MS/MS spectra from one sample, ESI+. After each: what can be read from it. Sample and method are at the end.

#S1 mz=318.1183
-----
  200.0919 | 999 [C9H14NO4+ (loss of C4H6O4)]
  152.0708 | 167 [C8H10NO2+ (loss of C5H10O6)]
  201.1235 | 143
  100.0758 | 131 [C5H10NO+]
  300.1085 | 115 [C13H18NO7+ (loss of H2O)]
  186.0763 | 110 [C8H12NO4+ (loss of C5H8O4)]
  119.1180 | 92
  144.0656 | 81 [C6H10NO3+ (loss of C7H10O5)]
  125.0711 | 81
  218.1027 | 80 [C9H16NO5+ (loss of C4H4O3)]
  180.0657 | 78 [C9H10NO3+ (loss of C4H10O5)]
  226.0713 | 76 [C10H12NO5+ (loss of C3H8O3)]
  182.0813 | 75 [C9H12NO3+ (loss of C4H8O5)]
  116.0707 | 74 [C5H10NO2+]
  102.0914 | 65 [C5H12NO+]
  198.0765 | 60 [C9H12NO4+ (loss of C4H8O4)]
  130.0500 | 59 [C5H8NO3+ (loss of C8H12O5)]
  173.0811 | 56 [C8H13O4+ (loss of C5H7NO4)]
  103.0391 | 56 [C4H7O3+]
  318.1185 | 55 [C13H20NO8+ (precursor)]
  253.9748 | 52
  129.1023 | 50
-----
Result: The ion is C13H20NO8+. (p = 0.99). Observed at 0.6 min.

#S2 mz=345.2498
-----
  227.1393 | 999 [C11H19N2O3+ (loss of C5H14N2O)]
  345.2501 | 306 [C16H33N4O4+ (precursor)]
  185.1287 | 176 [C9H17N2O2+ (loss of C7H16N2O2)]
  128.1071 | 98 [C7H14NO+]
  228.1430 | 60
  201.1235 | 54 [C9H17N2O3+ (loss of C7H16N2O)]
  168.1021 | 29
-----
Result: C16H33N4O4+; most likely C16H32N4O4 as [M+H]+. No structure assigned. (p = 0.97). Observed at 0.9 min.
Candidates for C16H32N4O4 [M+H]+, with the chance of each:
  CC(=O)NCCCCCNC(=O)CCC(=O)N(O)CCCCCN (in silico): 0.19
  none of these: 0.81

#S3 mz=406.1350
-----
  130.0500 | 999 [C5H8NO3+]
  186.0763 | 850 [C8H12NO4+]
  250.0713 | 805
  204.0869 | 747 [C8H14NO5+]
  102.0551 | 695 [C4H8NO2+]
  222.0764 | 640 [C11H12NO4+ (loss of C5H12O7)]
  388.1244 | 408 [C16H22NO10+ (loss of H2O)]
  305.2189 | 386
  159.0654 | 342 [C7H11O4+]
  287.1241 | 338
  187.1079 | 338
  268.0818 | 331 [C12H14NO6+ (loss of C4H10O5)]
  224.0921 | 311 [C11H14NO4+ (loss of C5H10O7)]
  252.0870 | 288 [C12H14NO5+ (loss of C4H10O6)]
  158.0814 | 281 [C7H12NO3+]
  139.0391 | 259 [C7H7O3+]
  370.1140 | 230 [C16H20NO9+ (loss of 2 H2O)]
  342.1186 | 223 [C15H20NO8+ (loss of CH2O2 + H2O)]
  167.0341 | 221 [C8H7O4+]
  206.0814 | 214 [C11H12NO3+]
  259.0813 | 180 [C11H15O7+ (loss of C5H9NO4)]
  269.1132 | 161
-----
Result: C16H24NO11+; most likely C16H23NO11 as [M+H]+. No structure assigned. Likely class: Carboxylic acids and derivatives. (p = 0.91). Observed at 1.0 min.

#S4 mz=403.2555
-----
  303.2393 | 999 [C14H31N4O3+ (loss of C4H4O3)]
  403.2556 | 423 [C18H35N4O6+ (precursor)]
  285.1447 | 368 [C13H21N2O5+ (loss of C5H14N2O)]
  185.1286 | 244 [C9H17N2O2+]
  201.1234 | 120 [C9H17N2O3+]
  304.2426 | 111
  267.1342 | 86
  168.1019 | 66 [C9H14NO2+]
  219.1343 | 63 [C9H19N2O4+ (loss of C9H16N2O2)]
  301.1395 | 44 [C13H21N2O6+ (loss of C5H14N2)]
  129.1024 | 40
  273.1195 | 39
  102.0913 | 34
  100.0394 | 28
  186.1127 | 26
  381.2248 | 25
  103.1231 | 25
  317.1962 | 22
  119.1179 | 22
  130.0499 | 21
  148.0604 | 21
  102.0550 | 21
-----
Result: C18H35N4O6+; most likely C18H34N4O6 as [M+H]+. No structure assigned. (p = 0.86). Observed at 1.1 min.
Candidates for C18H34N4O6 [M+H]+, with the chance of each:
  NCCCCCNC(=O)CCC(=O)NCCCCCN(O)C(=O)CCC(=O)O (in silico): 0.05
  NCCCCCN(O)C(=O)CCC(=O)NCCCCCN(O)C(=O)CCC=O: 0.04
  NCCCCCNC(=O)CCC(=O)N(O)CCCCCNC(=O)CCC(=O)O (in silico): 0.04
  none of these: 0.87

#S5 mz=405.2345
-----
  301.1397 | 999 [C13H21N2O6+ (loss of C4H12N2O)]
  201.1235 | 996 [C9H17N2O3+]
  305.2186 | 940 [C13H29N4O4+ (loss of C4H4O3)]
  405.2350 | 301 [C17H33N4O7+ (precursor)]
  187.1078 | 249 [C8H15N2O3+]
  283.1291 | 244
  304.2428 | 159
  105.1024 | 156 [C4H13N2O+]
  302.1432 | 106
  306.2219 | 101
  202.1270 | 83
  165.1024 | 82 [C9H13N2O+]
  154.0863 | 61 [C8H12NO2+]
  303.2395 | 61 [C14H31N4O3+ (loss of C3H2O4)]
  344.1719 | 52 [C16H26NO7+ (loss of CH7N3)]
  102.0915 | 46 [C5H12NO+]
  219.1340 | 40
  250.0713 | 35
  100.0393 | 34
  362.1825 | 33
  102.0551 | 33
  186.0763 | 31
-----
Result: C17H33N4O7+; most likely C17H32N4O7 as [M+H]+. No structure assigned. Likely class: Fatty Acyls. (p = 0.99). Observed at 1.2 min.
Candidates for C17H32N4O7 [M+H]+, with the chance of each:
  NCCCCN(O)C(=O)CCC(=O)NCCCCCN(O)C(=O)CCC(=O)O (in silico): 0.16
  none of these: 0.84

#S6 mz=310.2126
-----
  310.2127 | 999 [C16H28N3O3+ (precursor)]
  292.2021 | 215 [C16H26N3O2+ (loss of H2O)]
  137.0459 | 85
  293.1498 | 57
  265.1551 | 54 [C14H21N2O3+ (loss of C2H7N)]
  223.1445 | 26 [C12H19N2O2+ (loss of C4H9NO)]
  236.1760 | 22 [C13H22N3O+ (loss of C3H6O2)]
  293.2055 | 21
  138.0491 | 20
  128.1071 | 20 [C7H14NO+ (loss of C9H14N2O2)]
  251.1393 | 20 [C13H19N2O3+ (loss of C3H9N)]
  234.1133 | 14
  292.1674 | 12
  116.0706 | 10 [C5H10NO2+ (loss of C11H18N2O)]
  138.0429 | 9
  266.1863 | 9 [C14H24N3O2+ (loss of C2H4O)]
  129.1021 | 8
  120.0809 | 8
  136.0759 | 6
  166.0863 | 5
  168.1017 | 5
-----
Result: The ion is C16H28N3O3+. (p = 0.95). Observed at 1.8 min.

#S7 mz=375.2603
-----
  201.1235 | 999 [C9H17N2O3+ (loss of C8H18N2O2)]
  257.1498 | 553 [C12H21N2O4+ (loss of C5H14N2O)]
  375.2606 | 286 [C17H35N4O5+ (precursor)]
  175.1443 | 222 [C8H19N2O2+]
  217.0822 | 121 [C8H13N2O5+ (loss of C9H22N2)]
  165.1025 | 84 [C9H13N2O+]
  245.0770 | 79
  102.0914 | 66 [C5H12NO+]
  202.1271 | 62
  154.0864 | 55 [C8H12NO2+]
  100.0394 | 51 [C4H6NO2+]
  258.1534 | 51
  199.0715 | 31
  158.1179 | 31
  132.1021 | 31
  130.0499 | 24
  138.0915 | 24
  116.0707 | 23
  247.1291 | 21
-----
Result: C17H35N4O5+; most likely C17H34N4O5 as [M+H]+. No structure assigned. (p = 0.96). Observed at 1.9 min.
Candidates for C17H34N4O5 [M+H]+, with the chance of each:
  CCC(=O)N(O)CCCCCNC(=O)CCC(=O)N(O)CCCCCN (in silico): 0.19
  none of these: 0.81

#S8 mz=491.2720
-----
  301.1398 | 999 [C13H21N2O6+ (loss of C8H18N2O3)]
  201.1235 | 920 [C9H17N2O3+]
  391.2555 | 806 [C17H35N4O6+ (loss of C4H4O3)]
  191.1391 | 488 [C8H19N2O3+]
  283.1292 | 300 [C13H19N2O5+]
  116.0707 | 168 [C5H10NO2+]
  243.1344 | 155 [C11H19N2O4+]
  102.0914 | 154 [C5H12NO+]
  407.1608 | 149
  491.2717 | 139 [C21H39N4O9+ (precursor)]
  392.2589 | 126
  302.1434 | 124
  249.1445 | 105 [C10H21N2O5+]
  273.1451 | 82 [C12H21N2O5+]
  165.1022 | 78 [C9H13N2O+]
  315.0466 | 72
  307.1153 | 60
  154.0864 | 56 [C8H12NO2+]
  202.1268 | 54
  345.2496 | 53 [C16H33N4O4+ (loss of C5H6O5)]
  129.1023 | 53 [C6H13N2O+]
  229.1549 | 45 [C11H21N2O3+]
-----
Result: C21H39N4O9+; most likely C21H38N4O9 as [M+H]+. No structure assigned. Likely class: Fatty Acyls. (p = 0.95). Observed at 1.9 min.

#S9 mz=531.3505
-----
  213.1236 | 999 [C10H17N2O3+]
  531.3506 | 665 [C24H47N6O7+ (precursor)]
  319.2345 | 305 [C14H31N4O4+]
  227.1393 | 297 [C11H19N2O3+]
  201.1235 | 249 [C9H17N2O3+]
  289.2236 | 151 [C13H29N4O3+]
  114.0915 | 128 [C6H12NO+]
  187.1079 | 121 [C8H15N2O3+]
  413.2397 | 94 [C19H33N4O6+ (loss of C5H14N2O)]
  305.2189 | 89 [C13H29N4O4+]
  331.2341 | 62 [C15H31N4O4+]
  214.1273 | 60
  185.1285 | 58 [C9H17N2O2+]
  171.1132 | 57 [C8H15N2O2+]
  243.1346 | 46
  371.2291 | 44 [C17H31N4O5+ (loss of C7H16N2O2)]
  329.2549 | 42 [C16H33N4O3+]
  129.1024 | 37
  183.1130 | 36
  320.2376 | 29
  401.2402 | 28
  303.2394 | 28
-----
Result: C24H47N6O7+; most likely C24H46N6O7 as [M+H]+. No structure assigned. (p = 0.99). Observed at 1.9 min.

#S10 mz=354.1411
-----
  152.0569 | 999 [C5H6N5O+]
  111.0442 | 648 [C6H7O2+]
  180.0882 | 335 [C7H10N5O+ (loss of C7H10O5)]
  101.0598 | 97 [C5H9O2+]
  129.0547 | 92 [C6H9O3+]
  203.0915 | 49 [C9H15O5+ (loss of C5H5N5O)]
  166.0725 | 27
  112.0475 | 27
  153.0602 | 27
  354.1410 | 21 [C14H20N5O6+ (precursor)]
-----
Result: C14H20N5O6+; most likely C14H19N5O6 as [M+H]+. No structure assigned. (p = 0.97). Observed at 2.1 min.

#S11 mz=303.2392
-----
  303.2393 | 999 [C14H31N4O3+ (precursor)]
  185.1286 | 421 [C9H17N2O2+ (loss of C5H14N2O)]
  263.1393 | 270
  201.1235 | 242 [C9H17N2O3+ (loss of C5H14N2)]
  136.0758 | 95 [C8H10NO+ (loss of C6H21N3O2)]
  235.1444 | 78
  103.1231 | 77 [C5H15N2+]
  168.1021 | 75
  100.0394 | 42 [C4H6NO2+]
  102.0914 | 42 [C5H12NO+]
  243.1342 | 41
  197.1286 | 40
  132.1020 | 32 [C6H14NO2+ (loss of C8H17N3O)]
  299.0917 | 25
  186.1320 | 24
  154.0863 | 22 [C8H12NO2+ (loss of C6H19N3O)]
  119.1181 | 22 [C5H15N2O+ (loss of C9H16N2O2)]
  165.1026 | 21 [C9H13N2O+ (loss of C5H18N2O2)]
  294.1371 | 20
  190.1226 | 18
  144.1021 | 16
  202.1271 | 15
-----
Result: C14H31N4O3+; most likely C14H30N4O3 as [M+H]+. No structure assigned. (p = 0.91). Observed at 2.1 min.
Candidates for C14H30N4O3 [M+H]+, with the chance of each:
  NCCCCCNC(=O)CCC(=O)N(O)CCCCCN (in silico): 0.21
  none of these: 0.79

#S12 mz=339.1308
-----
  111.0442 | 999 [C6H7O2+]
  137.0459 | 508 [C5H5N4O+]
  167.1545 | 229
  223.1444 | 222 [C12H19N2O2+ (loss of C2N2O4)]
  195.1493 | 180 [C11H19N2O+ (loss of C3N2O5)]
  101.0598 | 159 [C5H9O2+]
  129.0547 | 126 [C6H9O3+]
  243.1706 | 80
  203.0917 | 73 [C9H15O5+ (loss of C5H4N4O)]
  201.1235 | 60
  190.0534 | 52
  112.0475 | 42
  150.0777 | 41
  116.0709 | 23
  185.0810 | 22
-----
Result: C14H19N4O6+; most likely C14H18N4O6 as [M+H]+. No structure assigned. (p = 0.96). Observed at 2.2 min.

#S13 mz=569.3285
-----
  569.3266 | 999 [C24H46N6NaO8+ (precursor)]
  483.2432 | 934 [C20H36N4NaO8+ (loss of C4H10N2)]
  383.2269 | 272 [C16H32N4NaO5+ (loss of C8H14N2O3)]
  283.1272 | 187
  484.2463 | 137
  183.1107 | 120 [C7H16N2NaO2+]
  118.0864 | 81 [C5H12NO2+]
  410.2763 | 67
  341.2170 | 63
  116.0706 | 62 [C5H10NO2+]
  129.1023 | 54 [C6H13N2O+]
  423.2216 | 51
  110.0712 | 46 [C5H8N3+]
  183.1494 | 45 [C10H19N2O+]
  382.2813 | 45
  441.2321 | 39 [C18H34N4NaO7+ (loss of C6H12N2O)]
  213.1235 | 38 [C10H17N2O3+]
  156.0770 | 33
  211.1439 | 33
  454.3017 | 30
  454.2675 | 27
  384.2280 | 26
-----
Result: C24H46N6NaO8+; most likely C24H46N6O8 as [M+Na]+. No structure assigned. Likely class: Fatty Acyls. (p = 0.95). Observed at 2.2 min.
Candidates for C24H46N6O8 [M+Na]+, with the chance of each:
  CC(=O)N(O)CCCCCNC(=O)CCC(=O)N(O)CCCCCNC(=O)CCC(=O)N(O)CCCCN: 0.49
  CC(=O)N(O)CCCCN=C(O)CCC(=O)N(O)CCCCCN=C(O)CCC(=O)N(O)CCCCCN: 0.06
  none of these: 0.45

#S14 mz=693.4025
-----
  243.1342 | 999 [C11H19N2O4+]
  201.1235 | 514 [C9H17N2O3+]
  397.2450 | 470
  639.3718 | 451 [C30H51N6O9+ (loss of 3 H2O)]
  197.1286 | 265 [C10H17N2O2+]
  443.2504 | 197
  279.1342 | 161 [C14H19N2O4+]
  640.3751 | 109
  693.4032 | 107 [C30H57N6O12+ (precursor)]
  401.2397 | 100
  561.3612 | 86 [C25H49N6O8+ (loss of C5H8O4)]
  244.1378 | 66
  398.2482 | 60
  451.2773 | 51 [C19H39N4O8+]
  319.2344 | 48 [C14H31N4O4+]
  102.0914 | 46 [C5H12NO+]
  361.2451 | 45 [C16H33N4O5+]
  165.1023 | 43 [C9H13N2O+]
  202.1270 | 38
  183.1129 | 37
  444.2538 | 34
  479.2500 | 32
-----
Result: C30H57N6O12+; most likely C30H56N6O12 as [M+H]+. No structure assigned. Likely class: Organooxygen compounds. (p = 0.97). Observed at 2.3 min.

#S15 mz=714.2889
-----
  714.2888 | 999 [C33H41FN7O10+ (precursor)]
  496.1622 | 760
  414.1564 | 360
  614.2728 | 359
  468.1667 | 140
  497.1645 | 138
  472.1617 | 136
  454.1514 | 111
  696.2776 | 105 [C33H39FN7O9+ (loss of H2O)]
  397.1303 | 75
  615.2759 | 73
  554.1671 | 73 [C26H25FN5O8+ (loss of C7H16N2O2)]
  437.1494 | 62
  313.0852 | 58
  415.1595 | 49
  129.1025 | 45 [C6H13N2O+]
  596.2636 | 41
  625.3548 | 37
  424.1546 | 36
  315.0643 | 35
  514.1724 | 35
  480.1679 | 32
-----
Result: Best formula C33H40FN7O10 as [M+H]+; not identified further. Observed at 2.3 min.

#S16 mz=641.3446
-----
  641.3458 | 999 [C30H54N2NaO9S+ (precursor)]
  467.2087 | 108 [C22H36NaO7S+ (loss of C8H18N2O2)]
  385.2032 | 77
  439.2136 | 50
  623.3350 | 41 [C30H52N2NaO8S+ (loss of H2O)]
  368.1766 | 25 [C18H28N2O4S+•]
  468.2130 | 21
  624.3390 | 16
  541.3314 | 15 [C28H49N2O6S+ (loss of C2H5NaO3)]
  606.3091 | 15
  399.2188 | 15
  524.3022 | 15 [C26H47NNaO6S+ (loss of C4H7NO3)]
  568.2949 | 14 [C29H46NO8S+ (loss of CH8NNaO)]
  469.2252 | 12
  581.3252 | 10
  303.1138 | 10
  386.2068 | 9
  285.1029 | 7
  485.2199 | 7
  605.3241 | 6
  440.2167 | 6
  542.3342 | 5
-----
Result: Formula only (level 4): C30H54N2O9S, [M+Na]+. Observed at 2.3 min.

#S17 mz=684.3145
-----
  684.3147 | 999 [C34H41F3N7O5+ (precursor)]
  496.1619 | 195 [C27H23F3N2O4+•]
  414.1564 | 188
  666.3040 | 113 [C34H39F3N7O4+ (loss of H2O)]
  425.1848 | 89
  442.1878 | 78
  407.1745 | 39
  315.0641 | 38
  468.1671 | 38 [C23H23FN5O5+]
  397.1299 | 36
  497.1648 | 34
  667.3073 | 30
  480.1672 | 28 [C24H23FN5O5+]
  243.0793 | 27
  498.1775 | 25 [C27H25F3N2O4+•]
  624.2932 | 23
  299.0692 | 22
  514.1720 | 22
  648.2933 | 22 [C34H37F3N7O3+ (loss of 2 H2O)]
  415.1597 | 22
  245.0950 | 20
  270.0664 | 19
-----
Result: Level 4: C34H41F3N7O5+. Observed at 2.8 min.

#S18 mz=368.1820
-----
  181.1337 | 999 [C10H17N2O+ (loss of C7H9NO5)]
  211.1443 | 991 [C11H19N2O2+ (loss of C6H7NO4)]
  324.1922 | 905 [C16H26N3O4+ (loss of CO2)]
  210.0764 | 860 [C10H12NO4+ (loss of C7H14N2O2)]
  166.0865 | 809 [C9H12NO2+]
  325.1765 | 613 [C16H25N2O5+ (loss of HNCO)]
  209.1287 | 451 [C11H17N2O2+ (loss of C6H9NO4)]
  306.1815 | 225 [C16H24N3O3+ (loss of CH2O3)]
  140.0709 | 209 [C7H10NO2+]
  183.1492 | 194 [C10H19N2O+ (loss of C7H7NO5)]
  150.0775 | 182
  112.0757 | 173 [C6H10NO+]
  127.0868 | 162 [C6H11N2O+]
  278.1865 | 162 [C15H24N3O2+ (loss of C2H2O4)]
  179.1183 | 148 [C10H15N2O+ (loss of C7H11NO5)]
  261.1600 | 146 [C15H21N2O2+ (loss of C2H5NO4)]
  279.1707 | 142 [C15H23N2O3+ (loss of C2H3NO3)]
  235.1808 | 141 [C14H23N2O+ (loss of C3H3NO5)]
  197.1287 | 138 [C10H17N2O2+ (loss of C7H9NO4)]
  325.1952 | 118
  151.0804 | 114
  368.1819 | 93 [C17H26N3O6+ (precursor)]
-----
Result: Tentative composition C17H26N3O6+. (p = 0.81). Observed at 3.0 min.

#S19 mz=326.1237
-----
  120.0445 | 999 [C7H6NO+]
  216.0658 | 472 [C12H10NO3+ (loss of C3H10O4)]
  194.0814 | 290 [C10H12NO3+ (loss of C5H8O4)]
  234.0764 | 285 [C12H12NO4+ (loss of C3H8O3)]
  115.0391 | 94 [C5H7O3+]
  308.1130 | 60 [C15H18NO6+ (loss of H2O)]
  121.0478 | 45
  217.0693 | 40
  212.0919 | 36
  188.0709 | 30
  235.0798 | 28
  284.1394 | 23
  195.0848 | 21
-----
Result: C15H20NO7+; most likely C15H19NO7 as [M+H]+. No structure assigned. Likely class: Benzene and substituted derivatives. (p = 1.00). Observed at 3.0 min.
Candidates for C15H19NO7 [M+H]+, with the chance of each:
  O=C(O)CCCC(=O)Nc1ccccc1C(=O)OCC(O)CO (in silico): 0.21
  none of these: 0.79

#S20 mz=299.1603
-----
  255.1706 | 999 [C13H23N2O3+ (loss of CO2)]
  181.1337 | 753 [C10H17N2O+ (loss of C4H6O4)]
  199.1443 | 517 [C10H19N2O2+ (loss of C4H4O3)]
  182.1178 | 487 [C10H16NO2+ (loss of C4H7NO3)]
  142.1228 | 390 [C8H16NO+ (loss of C6H7NO4)]
  164.1073 | 349 [C10H14NO+ (loss of C4H9NO4)]
  140.1071 | 335 [C8H14NO+ (loss of C6H9NO4)]
  209.1651 | 199 [C12H21N2O+ (loss of C2H2O4)]
  163.1232 | 128 [C10H15N2+ (loss of C4H8O5)]
  237.1600 | 115 [C13H21N2O2+ (loss of CH2O3)]
  114.0551 | 102 [C5H8NO2+ (loss of C9H15NO3)]
  256.1741 | 83
  299.1602 | 70 [C14H23N2O5+ (precursor)]
  108.0445 | 64 [C6H6NO+ (loss of C8H17NO4)]
  136.1124 | 55 [C9H14N+ (loss of C5H9NO5)]
  253.1550 | 50 [C13H21N2O3+ (loss of CH2O2)]
  213.1598 | 41 [C11H21N2O2+ (loss of C3H2O3)]
  146.0967 | 40
  159.1495 | 36
  156.0809 | 34
  110.0602 | 30
  183.1210 | 29
-----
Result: The ion is C14H23N2O5+. (p = 0.97). Observed at 3.1 min.

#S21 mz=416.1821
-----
  229.1339 | 999 [C14H17N2O+ (loss of C7H9NO5)]
  259.1444 | 925 [C15H19N2O2+ (loss of C6H7NO4)]
  372.1922 | 879 [C20H26N3O4+ (loss of CO2)]
  257.1287 | 562 [C15H17N2O2+ (loss of C6H9NO4)]
  354.1815 | 255 [C20H24N3O3+ (loss of CH2O3)]
  120.0809 | 208 [C8H10N+]
  326.1867 | 179 [C19H24N3O2+ (loss of C2H2O4)]
  231.1496 | 159 [C14H19N2O+ (loss of C7H7NO5)]
  373.1954 | 146
  197.1287 | 137 [C10H17N2O2+]
  175.0866 | 123 [C10H11N2O+]
  112.0758 | 118 [C6H10NO+]
  203.0815 | 94 [C11H11N2O2+]
  230.1374 | 86
  258.1324 | 78
  260.1481 | 71
  179.1180 | 68 [C10H15N2O+]
  370.1772 | 68 [C20H24N3O4+ (loss of CH2O2)]
  416.1817 | 63 [C21H26N3O6+ (precursor)]
  255.1118 | 62
  186.1278 | 42 [C13H16N+]
  211.1440 | 41 [C11H19N2O2+]
-----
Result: C21H26N3O6+; most likely C21H25N3O6 as [M+H]+. No structure assigned. (p = 0.82). Observed at 3.5 min.

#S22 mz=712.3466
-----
  712.3459 | 999 [C35H47FN7O8+ (precursor)]
  414.1564 | 206
  496.1619 | 173 [C24H23FN5O6+]
  694.3358 | 110 [C35H45FN7O7+ (loss of H2O)]
  470.2199 | 79
  453.2162 | 78
  468.1700 | 39
  397.1293 | 37
  695.3372 | 37
  497.1638 | 37
  435.2044 | 36
  271.1110 | 33
  480.1669 | 32
  422.2102 | 29
  676.3241 | 29 [C35H43FN7O6+ (loss of 2 H2O)]
  514.1729 | 29 [C24H25FN5O7+ (loss of C11H22N2O)]
  597.2462 | 28 [C29H34FN6O7+ (loss of C6H13NO)]
  498.1773 | 26 [C24H25FN5O6+]
  415.1593 | 24
  315.0638 | 22
  270.0666 | 17
  420.1956 | 17 [C22H23FN7O+]
-----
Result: Best formula C35H46FN7O8 as [M+H]+; not identified further. Observed at 3.7 min.

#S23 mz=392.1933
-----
  204.1246 | 999 [C10H14N5+ (loss of C8H12O5)]
  148.0619 | 373 [C6H6N5+]
  136.0619 | 263 [C5H6N5+]
  392.1931 | 153 [C18H26N5O5+ (precursor)]
  205.1285 | 63
  120.0809 | 31
  149.0235 | 29
-----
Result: C18H26N5O5+; most likely C18H25N5O5 as [M+H]+. No structure assigned. Likely class: Purine nucleosides. (p = 0.99). Observed at 3.9 min.

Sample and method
Sample origin: Pseudomonas sp. OV529
Instrument: Q Exactive
Method: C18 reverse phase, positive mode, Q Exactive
Material: culture supernatant
Strain: Pseudomonas sp. OV529
Extract: methanol-water (1:1)
Medium: R2A
Dataset: Populus trees 153 microbial isolates
